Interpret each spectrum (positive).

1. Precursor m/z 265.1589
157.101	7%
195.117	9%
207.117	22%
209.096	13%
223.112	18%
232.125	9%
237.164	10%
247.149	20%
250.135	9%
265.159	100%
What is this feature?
Composition C19H21O+; not identified further. tR 328 s.
Fragment ions: 265.159 = precursor | 250.135 = C18H18O+• | 247.149 = C19H19+ loss of H2O | 237.164 = C18H21+ loss of CO | 232.125 = C18H16+• | 223.112 = C16H15O+ loss of C3H6 | 209.096 = C15H13O+ loss of C4H8 | 207.117 = C16H15+ loss of C3H6O | 195.117 = C15H15+ loss of C4H6O | 157.101 = C12H13+

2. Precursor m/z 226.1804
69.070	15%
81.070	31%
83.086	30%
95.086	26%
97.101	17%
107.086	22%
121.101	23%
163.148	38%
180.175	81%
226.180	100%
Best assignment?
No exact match. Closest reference: FA 13:1;O2 ([M+H-H2O]+ 227.1642), shifted by -0.9840 (+HN -O). Ion formula C13H24NO2+. Likely change: O replaced by NH (such as acid to amide). The link is tentative. tR 319 s.
Fragment ions: 226.180 = precursor | 180.175 = C12H22N+ loss of CH2O2 | 163.148 = C12H19+ loss of CH5NO2 | 121.101 = C9H13+ | 107.086 = C8H11+ | 97.101 = C7H13+ | 95.086 = C7H11+ | 83.086 = C6H11+ | 81.070 = C6H9+ | 69.070 = C5H9+

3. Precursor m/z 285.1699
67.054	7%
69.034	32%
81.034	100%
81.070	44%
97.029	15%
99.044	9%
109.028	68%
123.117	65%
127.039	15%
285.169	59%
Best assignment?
Ion formula probably C15H25O5+. tR 267 s.
Fragment ions: 285.169 = precursor | 127.039 = C6H7O3+ | 123.117 = C9H15+ | 109.028 = C6H5O2+ | 99.044 = C5H7O2+ | 97.029 = C5H5O2+ | 81.070 = C6H9+ | 81.034 = C5H5O+ | 69.034 = C4H5O+ | 67.054 = C5H7+

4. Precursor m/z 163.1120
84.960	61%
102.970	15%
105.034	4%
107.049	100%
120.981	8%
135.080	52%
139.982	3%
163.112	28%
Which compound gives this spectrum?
Composition C11H15O+; not identified further. tR 309 s.
Fragment ions: 163.112 = precursor | 135.080 = C9H11O+ loss of C2H4 | 107.049 = C7H7O+ loss of C4H8 | 105.034 = C7H5O+ loss of C4H10

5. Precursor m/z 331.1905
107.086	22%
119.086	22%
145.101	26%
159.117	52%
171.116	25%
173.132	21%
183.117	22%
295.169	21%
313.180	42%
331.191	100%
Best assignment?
Composition C20H27O4+; not identified further. tR 274 s.
Fragment ions: 331.191 = precursor | 313.180 = C20H25O3+ loss of H2O | 295.169 = C20H23O2+ loss of 2 H2O | 183.117 = C14H15+ | 173.132 = C13H17+ | 171.116 = C13H15+ | 159.117 = C12H15+ | 145.101 = C11H13+ | 119.086 = C9H11+ | 107.086 = C8H11+

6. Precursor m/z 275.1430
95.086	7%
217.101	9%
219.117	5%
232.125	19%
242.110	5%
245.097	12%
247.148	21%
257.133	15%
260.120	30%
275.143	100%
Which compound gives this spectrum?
Composition C20H19O+; not identified further. tR 325 s.
Fragment ions: 275.143 = precursor | 260.120 = C19H16O+• | 257.133 = C20H17+ loss of H2O | 247.148 = C19H19+ loss of CO | 245.097 = C18H13O+ loss of C2H6 | 232.125 = C18H16+• | 219.117 = C17H15+ loss of C3H4O | 217.101 = C17H13+ loss of C3H6O | 95.086 = C7H11+

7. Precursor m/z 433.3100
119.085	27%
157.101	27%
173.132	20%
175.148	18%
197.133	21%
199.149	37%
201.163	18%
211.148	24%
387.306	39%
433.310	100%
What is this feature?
Composition C30H41O2+; not identified further. tR 333 s.
Fragment ions: 433.310 = precursor | 387.306 = C29H39+ loss of CH2O2 | 211.148 = C16H19+ | 201.163 = C15H21+ | 199.149 = C15H19+ | 197.133 = C15H17+ | 175.148 = C13H19+ | 173.132 = C13H17+ | 157.101 = C12H13+ | 119.085 = C9H11+

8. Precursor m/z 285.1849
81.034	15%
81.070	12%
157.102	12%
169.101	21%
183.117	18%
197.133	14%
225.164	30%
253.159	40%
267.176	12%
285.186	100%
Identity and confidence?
Composition C19H25O2+; not identified further. tR 277 s.
Fragment ions: 285.186 = precursor | 253.159 = C18H21O+ loss of CH4O | 225.164 = C17H21+ loss of C2H4O2 | 197.133 = C15H17+ loss of C4H8O2 | 183.117 = C14H15+ | 169.101 = C13H13+ | 157.102 = C12H13+ | 81.070 = C6H9+ | 81.034 = C5H5O+

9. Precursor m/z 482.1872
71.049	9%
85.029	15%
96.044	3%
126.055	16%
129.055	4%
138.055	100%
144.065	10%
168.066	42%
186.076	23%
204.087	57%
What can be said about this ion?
Composition C19H32NO13+; not identified further. Class: Organooxygen compounds. tR 268 s.
Fragment ions: 204.087 = C8H14NO5+ | 186.076 = C8H12NO4+ | 168.066 = C8H10NO3+ | 144.065 = C6H10NO3+ | 138.055 = C7H8NO2+ | 126.055 = C6H8NO2+ | 85.029 = C4H5O2+ | 71.049 = C4H7O+

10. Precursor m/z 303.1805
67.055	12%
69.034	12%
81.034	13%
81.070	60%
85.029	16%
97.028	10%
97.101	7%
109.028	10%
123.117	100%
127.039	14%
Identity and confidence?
Composition C15H27O6+; not identified further. tR 266 s.
Fragment ions: 127.039 = C6H7O3+ | 123.117 = C9H15+ | 109.028 = C6H5O2+ | 97.101 = C7H13+ | 97.028 = C5H5O2+ | 85.029 = C4H5O2+ | 81.070 = C6H9+ | 81.034 = C5H5O+ | 69.034 = C4H5O+ | 67.055 = C5H7+

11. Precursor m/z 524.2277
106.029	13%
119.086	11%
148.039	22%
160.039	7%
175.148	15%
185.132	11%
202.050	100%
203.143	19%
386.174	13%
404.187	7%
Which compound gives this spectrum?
Level 2: 7-deacetylpyripyropene A | C29H35NO9 | [M+H-H2O]+ | C1CC2(C)C(CC(O)C3(C)Oc4cc(-c5cccnc5)oc(=O)c4C(O)C23)C(C)(COC(C)=O)C1OC(C)=O. (Lipids and lipid-like molecules > Steroids and steroid derivatives). tR 259 s.
Fragment ions: 386.174 = C25H24NO3+ | 203.143 = C14H19O+ | 202.050 = C11H8NO3+ | 185.132 = C14H17+ | 175.148 = C13H19+ | 160.039 = C9H6NO2+ | 148.039 = C8H6NO2+ | 119.086 = C9H11+ | 106.029 = C6H4NO+

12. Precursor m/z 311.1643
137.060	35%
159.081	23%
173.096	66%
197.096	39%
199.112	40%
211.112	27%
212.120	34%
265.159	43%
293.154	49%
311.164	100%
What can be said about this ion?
Composition C20H23O3+; not identified further. tR 324 s.
Fragment ions: 311.164 = precursor | 293.154 = C20H21O2+ loss of H2O | 265.159 = C19H21O+ loss of CH2O2 | 212.120 = C15H16O+• | 211.112 = C15H15O+ | 199.112 = C14H15O+ | 197.096 = C14H13O+ | 173.096 = C12H13O+ | 159.081 = C11H11O+ | 137.060 = C8H9O2+

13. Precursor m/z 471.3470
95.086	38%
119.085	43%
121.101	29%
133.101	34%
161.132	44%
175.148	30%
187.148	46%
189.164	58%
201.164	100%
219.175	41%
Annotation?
Composition C30H47O4+; not identified further. tR 322 s.
Fragment ions: 219.175 = C15H23O+ | 201.164 = C15H21+ | 189.164 = C14H21+ | 187.148 = C14H19+ | 175.148 = C13H19+ | 161.132 = C12H17+ | 133.101 = C10H13+ | 121.101 = C9H13+ | 119.085 = C9H11+ | 95.086 = C7H11+

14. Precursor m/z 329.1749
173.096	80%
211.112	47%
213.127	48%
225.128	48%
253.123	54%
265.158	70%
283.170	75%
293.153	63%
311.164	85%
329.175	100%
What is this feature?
Composition C20H25O4+; not identified further. tR 325 s.
Fragment ions: 329.175 = precursor | 311.164 = C20H23O3+ loss of H2O | 293.153 = C20H21O2+ loss of 2 H2O | 283.170 = C19H23O2+ loss of CH2O2 | 265.158 = C19H21O+ loss of CH2O2 + H2O | 253.123 = C17H17O2+ loss of C3H8O2 | 225.128 = C16H17O+ | 213.127 = C15H17O+ | 211.112 = C15H15O+ | 173.096 = C12H13O+

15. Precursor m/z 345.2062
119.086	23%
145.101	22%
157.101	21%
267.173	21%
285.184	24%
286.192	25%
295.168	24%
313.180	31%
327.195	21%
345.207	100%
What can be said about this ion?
Composition C21H29O4+; not identified further. tR 275 s.
Fragment ions: 345.207 = precursor | 327.195 = C21H27O3+ loss of H2O | 313.180 = C20H25O3+ loss of CH4O | 286.192 = C19H26O2+• | 157.101 = C12H13+ | 145.101 = C11H13+ | 119.086 = C9H11+

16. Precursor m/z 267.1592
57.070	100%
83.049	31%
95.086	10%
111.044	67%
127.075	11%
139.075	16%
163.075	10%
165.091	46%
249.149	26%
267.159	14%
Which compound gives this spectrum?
Composition C15H23O4+; not identified further. tR 294 s.
Fragment ions: 267.159 = precursor | 249.149 = C15H21O3+ loss of H2O | 165.091 = C10H13O2+ | 163.075 = C10H11O2+ | 139.075 = C8H11O2+ | 127.075 = C7H11O2+ | 111.044 = C6H7O2+ | 95.086 = C7H11+ | 83.049 = C5H7O+ | 57.070 = C4H9+

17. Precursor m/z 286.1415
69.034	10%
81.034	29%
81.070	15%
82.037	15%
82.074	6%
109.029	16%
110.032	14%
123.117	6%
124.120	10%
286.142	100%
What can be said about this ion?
Composition C15H21NNaO3+; not identified further. This ion alone may not settle the call. tR 272 s.
Fragment ions: 286.142 = precursor | 123.117 = C9H15+ | 109.029 = C6H5O2+ | 81.070 = C6H9+ | 81.034 = C5H5O+ | 69.034 = C4H5O+

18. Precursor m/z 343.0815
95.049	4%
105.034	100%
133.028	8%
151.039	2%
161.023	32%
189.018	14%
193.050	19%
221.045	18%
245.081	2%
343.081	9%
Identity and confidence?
Composition C18H15O7+; not identified further. Class: Benzene and substituted derivatives. tR 320 s.
Fragment ions: 343.081 = precursor | 221.045 = C11H9O5+ | 193.050 = C10H9O4+ | 161.023 = C9H5O3+ | 133.028 = C8H5O2+ | 105.034 = C7H5O+
Ranked candidates for C18H16O8 [M+H-H2O]+: COC(=O)C1=COC(=O)C2C1C(=O)C(OC(=O)c1ccccc1)C2(C)O: 0.13 | not listed: 0.87

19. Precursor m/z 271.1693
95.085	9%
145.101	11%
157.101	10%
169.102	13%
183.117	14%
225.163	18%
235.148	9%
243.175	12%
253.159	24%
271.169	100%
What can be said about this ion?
Composition C18H23O2+; not identified further. tR 276 s.
Fragment ions: 271.169 = precursor | 253.159 = C18H21O+ loss of H2O | 243.175 = C17H23O+ loss of CO | 235.148 = C18H19+ loss of 2 H2O | 225.163 = C17H21+ loss of CH2O2 | 183.117 = C14H15+ loss of C4H8O2 | 169.102 = C13H13+ | 157.101 = C12H13+ | 145.101 = C11H13+ | 95.085 = C7H11+

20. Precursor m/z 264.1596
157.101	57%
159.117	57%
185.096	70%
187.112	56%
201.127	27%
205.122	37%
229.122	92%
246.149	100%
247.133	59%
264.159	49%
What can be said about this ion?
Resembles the [M+H]+ spectrum of Cycloheximide (CC1CC(C)C(=O)C(C(O)CC2CC(=O)NC(=O)C2)C1, m/z 282.1700); the precursor differs by -H2O. Ion formula C15H22NO3+. Likely change: water lost: an anhydro form, or an in-source dehydration ion of the same compound. Treat the relationship as a lead only. tR 271 s.
Fragment ions: 264.159 = precursor | 247.133 = C15H19O3+ loss of NH3 | 246.149 = C15H20NO2+ loss of H2O | 229.122 = C15H17O2+ loss of H2O + NH3 | 205.122 = C13H17O2+ loss of C2H5NO | 201.127 = C14H17O+ loss of CH5NO2 | 187.112 = C13H15O+ loss of C2H7NO2 | 185.096 = C13H13O+ loss of C2H9NO2 | 159.117 = C12H15+ | 157.101 = C12H13+

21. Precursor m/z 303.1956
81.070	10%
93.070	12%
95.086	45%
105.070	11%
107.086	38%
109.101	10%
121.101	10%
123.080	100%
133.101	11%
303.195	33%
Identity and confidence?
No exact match. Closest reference: Testolactone, CC12CCC3C(CCC4=CC(=O)C=CC43C)C1CCC(=O)O2 ([M+H]+ 301.1798), shifted by +2.0157 (+H2). Ion C19H27O3+, neutral C19H26O3. The formula is firmer than the structure. tR 293 s.
Fragment ions: 303.195 = precursor | 133.101 = C10H13+ | 123.080 = C8H11O+ | 121.101 = C9H13+ | 109.101 = C8H13+ | 107.086 = C8H11+ | 105.070 = C8H9+ | 95.086 = C7H11+ | 93.070 = C7H9+ | 81.070 = C6H9+

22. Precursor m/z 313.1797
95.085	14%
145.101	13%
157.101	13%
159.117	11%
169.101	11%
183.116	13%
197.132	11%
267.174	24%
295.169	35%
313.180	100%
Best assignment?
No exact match. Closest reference: a known compound, CC1(C(=O)O)CCCC2(C)C1CCC13CC(CCC21)C1(CO)OC31 ([M+H-H2O]+ 317.2111), shifted by -4.0313 (-H4). Ion formula C20H25O3+. Treat the relationship as a lead only. tR 275 s.
Fragment ions: 313.180 = precursor | 295.169 = C20H23O2+ loss of H2O | 267.174 = C19H23O+ loss of CH2O2 | 197.132 = C15H17+ | 183.116 = C14H15+ | 169.101 = C13H13+ | 159.117 = C12H15+ | 157.101 = C12H13+ | 145.101 = C11H13+ | 95.085 = C7H11+

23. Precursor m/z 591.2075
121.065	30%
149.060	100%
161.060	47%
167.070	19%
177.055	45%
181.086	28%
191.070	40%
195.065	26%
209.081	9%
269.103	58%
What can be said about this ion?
Composition C29H35O13+; not identified further. tR 337 s.
Fragment ions: 269.103 = C13H17O6+ | 209.081 = C11H13O4+ | 195.065 = C10H11O4+ | 191.070 = C11H11O3+ | 181.086 = C10H13O3+ | 177.055 = C10H9O3+ | 167.070 = C9H11O3+ | 161.060 = C10H9O2+ | 149.060 = C9H9O2+ | 121.065 = C8H9O+

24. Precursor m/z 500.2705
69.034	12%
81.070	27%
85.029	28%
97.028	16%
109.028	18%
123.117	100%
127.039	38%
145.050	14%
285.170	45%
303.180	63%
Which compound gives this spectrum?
C21H42NO12+; most likely C21H38O12 as [M+NH4]+. No structure assigned. Class: Saccharolipids. tR 266 s.
Fragment ions: 303.180 = C15H27O6+ | 145.050 = C6H9O4+ | 127.039 = C6H7O3+ | 123.117 = C9H15+ | 109.028 = C6H5O2+ | 97.028 = C5H5O2+ | 85.029 = C4H5O2+ | 81.070 = C6H9+ | 69.034 = C4H5O+
Ranked candidates for C21H38O12 [M+NH4]+: CC(C)CCCCCC(=O)OCC1OC(OC2OC(CO)C(O)C(O)C2O)C(O)C(O)C1O: 0.22 | not listed: 0.78

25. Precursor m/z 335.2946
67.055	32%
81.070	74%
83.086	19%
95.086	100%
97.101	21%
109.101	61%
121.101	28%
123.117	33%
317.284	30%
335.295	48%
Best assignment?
Composition C22H39O2+; not identified further. Class: Fatty Acyls. tR 288 s.
Fragment ions: 335.295 = precursor | 317.284 = C22H37O+ loss of H2O | 123.117 = C9H15+ | 121.101 = C9H13+ | 109.101 = C8H13+ | 97.101 = C7H13+ | 95.086 = C7H11+ | 83.086 = C6H11+ | 81.070 = C6H9+ | 67.055 = C5H7+

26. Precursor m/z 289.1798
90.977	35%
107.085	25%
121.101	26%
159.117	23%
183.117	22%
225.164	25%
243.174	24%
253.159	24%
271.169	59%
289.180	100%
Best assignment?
Composition C18H25O3+; not identified further. tR 276 s.
Fragment ions: 289.180 = precursor | 271.169 = C18H23O2+ loss of H2O | 253.159 = C18H21O+ loss of 2 H2O | 243.174 = C17H23O+ loss of CH2O2 | 225.164 = C17H21+ loss of CH2O2 + H2O | 183.117 = C14H15+ | 159.117 = C12H15+ | 121.101 = C9H13+ | 107.085 = C8H11+

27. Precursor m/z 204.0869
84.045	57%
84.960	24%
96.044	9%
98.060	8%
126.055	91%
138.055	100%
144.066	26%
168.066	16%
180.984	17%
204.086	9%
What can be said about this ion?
Composition C8H14NO5+; not identified further. Class: Organooxygen compounds. tR 291 s.
Fragment ions: 204.086 = precursor | 168.066 = C8H10NO3+ loss of 2 H2O | 144.066 = C6H10NO3+ loss of C2H4O2 | 138.055 = C7H8NO2+ loss of CH6O3 | 126.055 = C6H8NO2+ loss of C2H6O3 | 98.060 = C5H8NO+ | 96.044 = C5H6NO+ | 84.045 = C4H6NO+

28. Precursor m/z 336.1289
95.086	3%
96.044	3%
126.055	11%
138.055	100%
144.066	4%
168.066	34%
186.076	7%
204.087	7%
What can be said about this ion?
Composition C13H22NO9+; not identified further. Class: Organooxygen compounds. tR 283 s.
Fragment ions: 204.087 = C8H14NO5+ | 186.076 = C8H12NO4+ | 168.066 = C8H10NO3+ | 144.066 = C6H10NO3+ | 138.055 = C7H8NO2+ | 126.055 = C6H8NO2+

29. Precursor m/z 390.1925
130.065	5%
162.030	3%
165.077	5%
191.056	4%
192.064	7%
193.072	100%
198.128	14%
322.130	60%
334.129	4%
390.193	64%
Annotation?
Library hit: Roquefortine C; C22H23N5O2; [M+H]+; C=CC(C)(C)C12CC3C(=O)NC(=Cc4cnc[nH]4)C(=O)N3C1Nc1ccccc12. Stereochemistry is not determined. tR 279 s.
Fragment ions: 390.193 = precursor | 334.129 = C18H16N5O2+ loss of C4H8 | 322.130 = C17H16N5O2+ (piece *C12CC3C(=O)NC(=Cc4cnc[nH]4)C(=O)N3C1Nc1ccccc12) | 198.128 = C14H16N+ | 193.072 = C8H9N4O2+ | 191.056 = C8H7N4O2+ | 165.077 = C7H9N4O+ | 162.030 = C7H4N3O2+ | 130.065 = C9H8N+

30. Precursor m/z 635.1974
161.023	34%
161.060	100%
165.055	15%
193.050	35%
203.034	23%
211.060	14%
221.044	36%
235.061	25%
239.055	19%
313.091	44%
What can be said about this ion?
Ion formula probably C30H35O15+. tR 330 s.
Fragment ions: 313.091 = C14H17O8+ | 239.055 = C11H11O6+ | 235.061 = C12H11O5+ | 221.044 = C11H9O5+ | 211.060 = C10H11O5+ | 203.034 = C11H7O4+ | 193.050 = C10H9O4+ | 165.055 = C9H9O3+ | 161.060 = C10H9O2+ | 161.023 = C9H5O3+

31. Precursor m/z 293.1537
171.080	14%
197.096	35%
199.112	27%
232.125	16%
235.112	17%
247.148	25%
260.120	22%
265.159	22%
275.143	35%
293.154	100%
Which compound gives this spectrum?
Composition C20H21O2+; not identified further. tR 325 s.
Fragment ions: 293.154 = precursor | 275.143 = C20H19O+ loss of H2O | 265.159 = C19H21O+ loss of CO | 260.120 = C19H16O+• | 247.148 = C19H19+ loss of CH2O2 | 235.112 = C17H15O+ loss of C3H6O | 232.125 = C18H16+• | 199.112 = C14H15O+ loss of C6H6O | 197.096 = C14H13O+ loss of C6H8O | 171.080 = C12H11O+

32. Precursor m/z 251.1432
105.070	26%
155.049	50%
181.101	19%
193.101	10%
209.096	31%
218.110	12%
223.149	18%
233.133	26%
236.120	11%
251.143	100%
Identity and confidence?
Composition C18H19O+; not identified further. tR 328 s.
Fragment ions: 251.143 = precursor | 236.120 = C17H16O+• | 233.133 = C18H17+ loss of H2O | 223.149 = C17H19+ loss of CO | 218.110 = C17H14+• | 209.096 = C15H13O+ loss of C3H6 | 193.101 = C15H13+ loss of C3H6O | 181.101 = C14H13+ loss of C4H6O | 155.049 = C11H7O+ loss of C7H12 | 105.070 = C8H9+

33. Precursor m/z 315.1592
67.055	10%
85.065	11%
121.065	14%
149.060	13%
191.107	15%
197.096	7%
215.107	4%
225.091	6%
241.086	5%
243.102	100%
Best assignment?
Composition C19H23O4+; not identified further. tR 274 s.
Fragment ions: 243.102 = C15H15O3+ loss of C4H8O | 241.086 = C15H13O3+ loss of C4H10O | 225.091 = C15H13O2+ loss of C4H10O2 | 197.096 = C14H13O+ | 191.107 = C12H15O2+ | 149.060 = C9H9O2+ | 121.065 = C8H9O+ | 85.065 = C5H9O+ | 67.055 = C5H7+

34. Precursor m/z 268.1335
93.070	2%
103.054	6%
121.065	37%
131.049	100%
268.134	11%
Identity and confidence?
Composition C17H18NO2+; not identified further. Class: Cinnamic acids and derivatives. tR 313 s.
Fragment ions: 268.134 = precursor | 131.049 = C9H7O+ | 121.065 = C8H9O+ | 103.054 = C8H7+

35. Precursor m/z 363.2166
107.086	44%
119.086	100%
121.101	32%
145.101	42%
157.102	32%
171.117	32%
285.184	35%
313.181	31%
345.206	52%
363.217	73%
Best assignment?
Composition C21H31O5+; not identified further. tR 275 s.
Fragment ions: 363.217 = precursor | 345.206 = C21H29O4+ loss of H2O | 285.184 = C19H25O2+ loss of C2H6O3 | 171.117 = C13H15+ | 157.102 = C12H13+ | 145.101 = C11H13+ | 121.101 = C9H13+ | 119.086 = C9H11+ | 107.086 = C8H11+

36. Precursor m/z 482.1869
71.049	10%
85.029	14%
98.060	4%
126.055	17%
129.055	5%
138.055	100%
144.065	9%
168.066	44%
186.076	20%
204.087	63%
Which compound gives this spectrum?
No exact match. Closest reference: Glycan Le-A Trisaccharide, CC(=O)NC1C(O)OC(CO)C(OC2OC(C)C(O)C(O)C2O)C1OC1OC(CO)C(O)C(O)C1O ([M+H-H2O]+ 512.1974), shifted by -30.0106 (-CH2O). Ion formula C19H32NO13+. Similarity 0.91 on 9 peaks. tR 338 s.
Fragment ions: 204.087 = C8H14NO5+ | 186.076 = C8H12NO4+ | 168.066 = C8H10NO3+ | 144.065 = C6H10NO3+ | 138.055 = C7H8NO2+ | 126.055 = C6H8NO2+

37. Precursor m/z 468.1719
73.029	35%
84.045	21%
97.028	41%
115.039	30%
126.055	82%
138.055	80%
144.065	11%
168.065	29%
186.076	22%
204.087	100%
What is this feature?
Composition C18H30NO13+; not identified further. tR 291 s.
Fragment ions: 204.087 = C8H14NO5+ | 186.076 = C8H12NO4+ | 168.065 = C8H10NO3+ | 144.065 = C6H10NO3+ | 138.055 = C7H8NO2+ | 126.055 = C6H8NO2+ | 115.039 = C5H7O3+ | 97.028 = C5H5O2+ | 84.045 = C4H6NO+ | 73.029 = C3H5O2+
Ranked candidates for C18H31NO14 [M+H-H2O]+: CC(=O)NC1C(O)OC(COC2OCC(O)C(O)C2OC2OCC(O)C(O)C2O)C(O)C1O: 0.27 | CC(=O)NC1C(O)OC(COC2OCC(OC3OCC(O)C(O)C3O)C(O)C2O)C(O)C1O (in silico): 0.03 | not listed: 0.70

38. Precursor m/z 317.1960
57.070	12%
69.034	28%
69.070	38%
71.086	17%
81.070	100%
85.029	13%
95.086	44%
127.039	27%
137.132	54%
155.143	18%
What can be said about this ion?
C16H29O6+; most likely C16H28O6 as [M+H]+. No structure assigned. tR 270 s.
Fragment ions: 155.143 = C10H19O+ | 137.132 = C10H17+ | 127.039 = C6H7O3+ | 95.086 = C7H11+ | 85.029 = C4H5O2+ | 81.070 = C6H9+ | 71.086 = C5H11+ | 69.070 = C5H9+ | 69.034 = C4H5O+ | 57.070 = C4H9+

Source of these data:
Mass spectrometer: Q Exactive
Preparation in this study: Natural product library plates analysed by LC-MS/MS, Q Exactive, positive ionisation mode.
Method: Q Exactive, positive mode
Material: natural product library plate
Data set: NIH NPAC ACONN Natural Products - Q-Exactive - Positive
